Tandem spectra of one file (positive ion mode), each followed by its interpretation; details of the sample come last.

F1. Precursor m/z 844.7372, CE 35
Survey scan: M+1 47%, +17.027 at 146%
93.069 12 C7H9+
95.085 26 C7H11+
97.101 8 C7H13+
105.069 7 C8H9+
107.085 10 C8H11+
109.101 16 C8H13+
119.085 10 C9H11+
121.101 16 C9H13+
123.116 9 C9H15+
135.116 13 C10H15+
149.132 7 C11H17+
263.237 9 C18H31O+
285.242 9 C17H33O3+
287.237 7 C20H31O+
313.273 14 C19H37O3+
337.273 9 C21H37O3+
523.472 59 C33H63O4+
545.456 63 C35H61O4+
547.471 100 C35H63O4+
549.487 31 C35H65O4+
571.471 64 C37H63O4+
573.487 61 C37H65O4+
575.503 100 C37H67O4+
577.518 9 C37H69O4+
599.502 36 C39H67O4+
601.518 28 C39H69O4+
603.534 27 C39H71O4+
827.709 11 C53H95O6+
Result: Level 3: TG 50:4 | C53H94O6 | [M+NH4]+. tR 707 s.

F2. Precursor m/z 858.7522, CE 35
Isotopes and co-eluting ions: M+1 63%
93.070 8 C7H9+
95.085 20 C7H11+
96.089 6
97.101 5 C7H13+
107.085 6 C8H11+
109.101 12 C8H13+
121.101 7 C9H13+
263.237 6 C18H31O+
431.351 6 C28H47O3+
431.504 5
432.356 6
560.475 7
561.484 33 C36H65O4+
562.491 90
563.495 100
564.508 10
565.509 8
574.490 10
575.494 14
577.509 5
586.491 7
587.498 8
588.509 6
589.509 11
599.502 9 C39H67O4+
600.506 44
601.509 55
843.730 10 C53H97NO6+•
Result: [M+NH4]+ of TG 51:4, C54H96O6 (rule-based lipid annotation). Sum composition; the individual chains are not resolved. tR 709 s.

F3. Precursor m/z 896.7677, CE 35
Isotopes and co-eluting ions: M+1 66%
93.070 10 C7H9+
95.085 29 C7H11+
107.085 13 C8H11+
109.101 15 C8H13+
119.085 12 C9H11+
121.101 18 C9H13+
131.085 13 C10H11+
133.101 10 C10H13+
135.117 13 C10H15+
203.179 9 C15H23+
311.258 10 C19H35O3+
339.288 13 C21H39O3+
549.486 11
550.492 19
551.497 13
575.504 18 C37H67O4+
576.507 71
577.510 58
598.492 27 C37H67NaO4+•
599.499 61 C37H68NaO4+
600.506 24
601.516 100
602.522 14
603.527 22
625.512 11
626.522 14 C39H71NaO4+•
627.525 28
881.753 18
Result: Composition C55H103NNaO6+; not identified further. This ion alone may not settle the call. (p = 0.93). tR 709 s.

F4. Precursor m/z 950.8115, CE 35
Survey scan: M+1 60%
95.085 26 C7H11+
107.085 9 C8H11+
109.101 21 C8H13+
121.101 21 C9H13+
135.117 20 C10H15+
147.116 9 C11H15+
265.253 27 C18H33O+
277.215 11 C18H29O2+
293.211 11 C18H29O3+
339.290 15 C21H39O3+
381.300 12 C23H41O4+
463.380 10 C32H49NO+•
491.372 13 C30H51O5+
493.389 100 C30H53O5+
509.384 17 C30H53O6+
575.503 10 C37H67O4+
577.518 15 C37H69O4+
599.502 10 C39H67O4+
600.506 30
601.514 30
602.526 14 C39H70O4+•
603.533 92 C39H71O4+
605.548 27 C39H73O4+
615.499 13
651.531 13 C43H71O4+
652.538 27
653.540 50
933.777 13
Result: [M+NH4]+ of TG 58:7, C61H104O6 (rule-based lipid annotation). tR 707 s.

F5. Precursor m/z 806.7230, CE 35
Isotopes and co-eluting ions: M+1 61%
93.070 4
95.085 21 C7H11+
97.101 6 C7H13+
107.085 3
109.101 12 C8H13+
121.101 6 C9H13+
123.117 7 C9H15+
135.116 7 C10H15+
137.132 3
263.237 6 C18H31O+
285.242 4
505.426 3
507.441 30 C32H59O4+
509.456 100 C32H61O4+
519.441 14 C33H59O4+
521.456 20 C33H61O4+
523.471 5 C33H63O4+
533.456 41 C34H61O4+
535.472 39 C34H63O4+
537.488 5 C34H65O4+
547.472 78 C35H63O4+
549.488 16 C35H65O4+
561.487 62 C36H65O4+
563.503 13 C36H67O4+
575.503 20 C37H67O4+
577.520 6 C37H69O4+
589.519 15 C38H69O4+
591.533 3
Result: Lipid: TG 47:2 (C50H92O6, [M+NH4]+). tR 708 s.

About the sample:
Species: Homo sapiens
Mass spectrometer: Obitrap ID-X Tribrid
Run details: time: 2-10 days (fresh, pre-placement); method: reversed-phase C18, positive ESI, lipidomics; clinical group: deceased body donor; material: tibial bone; decomposition stage: Fresh
Project: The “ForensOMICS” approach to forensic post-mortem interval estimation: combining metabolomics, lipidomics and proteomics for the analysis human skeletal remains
